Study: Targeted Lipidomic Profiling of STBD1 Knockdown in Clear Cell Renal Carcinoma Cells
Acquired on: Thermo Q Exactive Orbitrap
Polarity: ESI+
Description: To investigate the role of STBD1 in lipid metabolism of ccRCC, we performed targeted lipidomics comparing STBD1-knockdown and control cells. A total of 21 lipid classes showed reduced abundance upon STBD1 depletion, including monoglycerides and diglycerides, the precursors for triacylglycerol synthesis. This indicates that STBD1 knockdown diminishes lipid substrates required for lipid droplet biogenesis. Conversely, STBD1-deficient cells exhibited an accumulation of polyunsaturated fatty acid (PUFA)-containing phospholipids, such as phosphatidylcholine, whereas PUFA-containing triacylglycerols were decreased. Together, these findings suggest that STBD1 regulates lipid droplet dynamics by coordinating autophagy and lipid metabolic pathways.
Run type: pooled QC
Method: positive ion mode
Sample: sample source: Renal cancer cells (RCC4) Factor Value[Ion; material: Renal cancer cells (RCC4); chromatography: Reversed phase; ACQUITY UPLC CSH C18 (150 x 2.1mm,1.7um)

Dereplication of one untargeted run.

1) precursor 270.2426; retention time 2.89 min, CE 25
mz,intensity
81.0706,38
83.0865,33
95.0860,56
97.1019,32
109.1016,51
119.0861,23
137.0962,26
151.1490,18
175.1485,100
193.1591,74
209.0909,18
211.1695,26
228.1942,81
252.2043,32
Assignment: Composition C16H32NO2+; not identified further.
Fragment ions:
m/z 81.0706 C6H9+
m/z 83.0865 C6H11+
m/z 95.0860 C7H11+
m/z 97.1019 C7H13+
m/z 109.1016 C8H13+
m/z 119.0861 C9H11+
m/z 137.0962 C9H13O+
m/z 151.1490 C11H19+
m/z 175.1485 C13H19+
m/z 193.1591 C13H21O+
m/z 211.1695 C13H23O2+

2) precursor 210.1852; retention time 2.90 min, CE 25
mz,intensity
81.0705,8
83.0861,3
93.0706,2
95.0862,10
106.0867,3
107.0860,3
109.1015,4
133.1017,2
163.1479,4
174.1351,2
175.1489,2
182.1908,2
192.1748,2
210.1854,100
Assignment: Composition C13H24NO+; not identified further.
Fragment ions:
m/z 81.0705 C6H9+
m/z 83.0861 C6H11+
m/z 93.0706 C7H9+
m/z 95.0862 C7H11+
m/z 107.0860 C8H11+
m/z 109.1015 C8H13+
m/z 133.1017 C10H13+
m/z 163.1479 C12H19+
m/z 175.1489 C13H19+
m/z 182.1908 C12H24N+
m/z 192.1748 C13H22N+
m/z 210.1854 C13H24NO+ precursor

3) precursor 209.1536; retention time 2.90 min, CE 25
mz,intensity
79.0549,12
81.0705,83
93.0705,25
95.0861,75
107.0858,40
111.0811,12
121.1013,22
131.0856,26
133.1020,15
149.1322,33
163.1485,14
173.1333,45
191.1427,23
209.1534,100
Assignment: Composition C13H21O2+; not identified further.
Fragment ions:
m/z 79.0549 C6H7+
m/z 81.0705 C6H9+
m/z 93.0705 C7H9+
m/z 95.0861 C7H11+
m/z 107.0858 C8H11+
m/z 111.0811 C7H11O+
m/z 121.1013 C9H13+
m/z 131.0856 C10H11+
m/z 133.1020 C10H13+
m/z 149.1322 C11H17+
m/z 163.1485 C12H19+
m/z 173.1333 C13H17+
m/z 209.1534 C13H21O2+ precursor

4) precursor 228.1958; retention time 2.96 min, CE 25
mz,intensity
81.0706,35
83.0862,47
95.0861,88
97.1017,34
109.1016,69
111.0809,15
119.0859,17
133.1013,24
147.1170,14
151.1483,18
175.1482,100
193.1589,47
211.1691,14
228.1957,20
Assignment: Composition C13H26NO2+; not identified further. Likely class: Fatty Acyls.
Fragment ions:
m/z 81.0706 C6H9+
m/z 83.0862 C6H11+
m/z 95.0861 C7H11+
m/z 97.1017 C7H13+
m/z 109.1016 C8H13+
m/z 111.0809 C7H11O+
m/z 119.0859 C9H11+
m/z 133.1013 C10H13+
m/z 147.1170 C11H15+
m/z 151.1483 C11H19+
m/z 175.1482 C13H19+
m/z 193.1589 C13H21O+
m/z 228.1957 C13H26NO2+ precursor

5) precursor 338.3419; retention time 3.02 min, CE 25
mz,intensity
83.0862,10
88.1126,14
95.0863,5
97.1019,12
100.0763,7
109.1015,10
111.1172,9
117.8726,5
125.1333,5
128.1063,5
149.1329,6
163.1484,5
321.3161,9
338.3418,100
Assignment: Composition C22H44NO+; not identified further.
Fragment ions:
m/z 83.0862 C6H11+
m/z 88.1126 C5H14N+
m/z 95.0863 C7H11+
m/z 97.1019 C7H13+
m/z 100.0763 C5H10NO+
m/z 109.1015 C8H13+
m/z 111.1172 C8H15+
m/z 125.1333 C9H17+
m/z 149.1329 C11H17+
m/z 163.1484 C12H19+
m/z 321.3161 C22H41O+
m/z 338.3418 C22H44NO+ precursor

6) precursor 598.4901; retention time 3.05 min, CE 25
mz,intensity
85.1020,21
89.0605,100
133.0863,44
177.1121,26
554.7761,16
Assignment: Likely formula C31H64O9 ([M+NH4]+, ion C31H68NO9+). Likely class: Organooxygen compounds.
Fragment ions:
m/z 85.1020 C6H13+
Ranked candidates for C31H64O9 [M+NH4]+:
CCCCCCCCCCCCCCCOCCOCCOCCOCCOCCOCCOCCOCCO: 0.48
CC(C)CCCC(C)CCCC(C)CCOCCOCCOCCOCCOCCOCCOCCOCCO: 0.05
CCCCCCCCCCCCCOCC(C)OCC(C)OCCOCCOCCOCCOCCOCCO: 0.03
not listed: 0.44

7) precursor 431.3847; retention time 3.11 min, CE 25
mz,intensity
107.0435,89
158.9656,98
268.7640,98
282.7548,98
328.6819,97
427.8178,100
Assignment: No annotation.

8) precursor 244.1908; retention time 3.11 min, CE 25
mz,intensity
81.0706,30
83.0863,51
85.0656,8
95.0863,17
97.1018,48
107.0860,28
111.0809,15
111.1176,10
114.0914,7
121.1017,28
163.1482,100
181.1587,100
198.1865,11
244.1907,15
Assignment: Composition C13H26NO3+; not identified further.
Fragment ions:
m/z 81.0706 C6H9+
m/z 83.0863 C6H11+
m/z 85.0656 C5H9O+
m/z 95.0863 C7H11+
m/z 97.1018 C7H13+
m/z 107.0860 C8H11+
m/z 111.0809 C7H11O+
m/z 111.1176 C8H15+
m/z 114.0914 C6H12NO+
m/z 121.1017 C9H13+
m/z 163.1482 C12H19+
m/z 181.1587 C12H21O+
m/z 198.1865 C12H24NO+
m/z 244.1907 C13H26NO3+ precursor

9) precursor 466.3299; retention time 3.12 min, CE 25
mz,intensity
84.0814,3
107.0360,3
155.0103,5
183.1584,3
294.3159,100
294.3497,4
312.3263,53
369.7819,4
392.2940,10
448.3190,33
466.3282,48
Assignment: Likely formula C23H48NO6P ([M+H]+, ion C23H49NO6P+). Likely class: Glycerophospholipids.
Fragment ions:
m/z 155.0103 C3H8O5P+
m/z 294.3159 C20H40N+
m/z 392.2940 C20H43NO4P+
m/z 466.3282 C23H49NO6P+ precursor

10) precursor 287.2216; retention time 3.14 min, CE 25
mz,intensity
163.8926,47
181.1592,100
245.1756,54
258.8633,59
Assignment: Composition C16H31O4+; not identified further.
Fragment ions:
m/z 181.1592 C12H21O+
m/z 245.1756 C13H25O4+

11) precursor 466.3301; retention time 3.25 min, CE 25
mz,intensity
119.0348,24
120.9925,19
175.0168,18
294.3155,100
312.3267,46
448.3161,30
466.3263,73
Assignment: No confident match or formula.

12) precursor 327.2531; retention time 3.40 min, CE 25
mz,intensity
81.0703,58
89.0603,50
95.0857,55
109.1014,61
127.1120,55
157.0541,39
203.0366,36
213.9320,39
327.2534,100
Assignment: Composition C19H35O4+; not identified further.
Fragment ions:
m/z 81.0703 C6H9+
m/z 95.0857 C7H11+
m/z 109.1014 C8H13+
m/z 127.1120 C8H15O+
m/z 327.2534 C19H35O4+ precursor

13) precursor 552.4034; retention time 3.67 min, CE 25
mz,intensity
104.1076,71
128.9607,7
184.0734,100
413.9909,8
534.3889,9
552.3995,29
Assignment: [M+H]+ of LPC 20:0, C28H58NO7P (rule-based lipid annotation).
Fragment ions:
m/z 104.1076 C5H14NO+
m/z 184.0734 C5H15NO4P+
m/z 552.3995 C28H59NO7P+ precursor

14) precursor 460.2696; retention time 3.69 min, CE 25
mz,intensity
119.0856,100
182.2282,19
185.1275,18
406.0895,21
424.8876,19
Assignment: No confident match or formula.

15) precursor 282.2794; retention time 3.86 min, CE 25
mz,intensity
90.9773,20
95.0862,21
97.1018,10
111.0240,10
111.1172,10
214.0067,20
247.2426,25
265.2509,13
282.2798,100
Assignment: Composition C18H36NO+; not identified further.
Fragment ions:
m/z 95.0862 C7H11+
m/z 97.1018 C7H13+
m/z 111.1172 C8H15+
m/z 247.2426 C18H31+
m/z 282.2798 C18H36NO+ precursor

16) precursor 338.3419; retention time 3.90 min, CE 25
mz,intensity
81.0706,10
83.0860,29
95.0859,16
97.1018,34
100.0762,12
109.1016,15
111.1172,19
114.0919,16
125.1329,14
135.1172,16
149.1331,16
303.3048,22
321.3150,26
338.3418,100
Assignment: Likely formula C22H43NO ([M+H]+, ion C22H44NO+). Likely class: Fatty Acyls.
Fragment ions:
m/z 81.0706 C6H9+
m/z 83.0860 C6H11+
m/z 95.0859 C7H11+
m/z 97.1018 C7H13+
m/z 100.0762 C5H10NO+
m/z 109.1016 C8H13+
m/z 111.1172 C8H15+
m/z 114.0919 C6H12NO+
m/z 125.1329 C9H17+
m/z 135.1172 C10H15+
m/z 149.1331 C11H17+
m/z 338.3418 C22H44NO+ precursor

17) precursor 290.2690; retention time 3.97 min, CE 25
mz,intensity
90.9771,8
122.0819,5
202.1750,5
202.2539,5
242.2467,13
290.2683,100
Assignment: Unknown.

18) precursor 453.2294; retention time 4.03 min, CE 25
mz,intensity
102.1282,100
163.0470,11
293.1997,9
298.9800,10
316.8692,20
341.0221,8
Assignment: No annotation.

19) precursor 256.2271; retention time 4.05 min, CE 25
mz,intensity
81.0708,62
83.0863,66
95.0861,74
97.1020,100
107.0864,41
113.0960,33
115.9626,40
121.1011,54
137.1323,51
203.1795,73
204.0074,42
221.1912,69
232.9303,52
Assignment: Composition C15H30NO2+; not identified further.
Fragment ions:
m/z 81.0708 C6H9+
m/z 83.0863 C6H11+
m/z 95.0861 C7H11+
m/z 97.1020 C7H13+
m/z 107.0864 C8H11+
m/z 113.0960 C7H13O+
m/z 121.1011 C9H13+
m/z 137.1323 C10H17+
m/z 203.1795 C15H23+
m/z 221.1912 C15H25O+

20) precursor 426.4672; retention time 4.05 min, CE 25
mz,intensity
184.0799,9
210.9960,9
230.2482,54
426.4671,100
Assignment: Composition C28H60NO+; not identified further.
Fragment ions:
m/z 230.2482 C14H32NO+
m/z 426.4671 C28H60NO+ precursor
Ranked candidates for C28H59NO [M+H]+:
N,N-di(tetradecyl)hydroxylamine, CCCCCCCCCCCCCCN(O)CCCCCCCCCCCCCC: 0.17
N-tetradecyltetradecan-1-amine oxide, CCCCCCCCCCCCCC[NH+]([O-])CCCCCCCCCCCCCC: 0.05
2-[dodecyl(tetradecyl)amino]ethanol, CCCCCCCCCCCCCCN(CCO)CCCCCCCCCCCC: 0.03
not listed: 0.75
